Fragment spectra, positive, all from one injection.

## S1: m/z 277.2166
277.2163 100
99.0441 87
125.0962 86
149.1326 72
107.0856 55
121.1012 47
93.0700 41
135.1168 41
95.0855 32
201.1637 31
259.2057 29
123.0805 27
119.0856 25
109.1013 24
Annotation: Composition C18H29O2+; not identified further. Estimated probability 1.00. tR 283 s.
Peaks: 277.2163: C18H29O2+ precursor; 259.2057: C18H27O+ (H2O lost); 201.1637: C15H21+ (C3H8O2 lost); 149.1326: C11H17+ (C7H12O2 lost); 135.1168: C10H15+ (C8H14O2 lost); 119.0856: C9H11+ (C9H18O2 lost); 109.1013: C8H13+ (C10H16O2 lost); 107.0856: C8H11+ (C10H18O2 lost); 99.0441: C5H7O2+ (C13H22 lost); 95.0855: C7H11+ (C11H18O2 lost); 93.0700: C7H9+ (C11H20O2 lost)

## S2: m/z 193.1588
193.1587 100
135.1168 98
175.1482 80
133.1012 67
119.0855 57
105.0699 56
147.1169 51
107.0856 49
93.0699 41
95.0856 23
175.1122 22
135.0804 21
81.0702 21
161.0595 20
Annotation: Composition C13H21O+; not identified further. Estimated probability 1.00. tR 283 s.
Peaks: 193.1587: C13H21O+ precursor; 175.1482: C13H19+ (H2O lost); 147.1169: C11H15+ (C2H6O lost); 135.1168: C10H15+ (C3H6O lost); 133.1012: C10H13+ (C3H8O lost); 119.0855: C9H11+ (C4H10O lost); 107.0856: C8H11+ (C5H10O lost); 105.0699: C8H9+ (C5H12O lost); 95.0856: C7H11+ (C6H10O lost); 93.0699: C7H9+ (C6H12O lost); 81.0702: C6H9+ (C7H12O lost)

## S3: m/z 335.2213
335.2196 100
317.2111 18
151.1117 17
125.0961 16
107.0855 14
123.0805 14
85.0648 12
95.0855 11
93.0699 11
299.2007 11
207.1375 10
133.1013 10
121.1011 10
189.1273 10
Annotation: No confident match or formula. tR 285 s.

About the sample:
Study organism: Homo sapiens
MS platform: Q Exactive
Setting: house
Material: surface swab
Extract: ethanol
Title: Homechem LCMS data
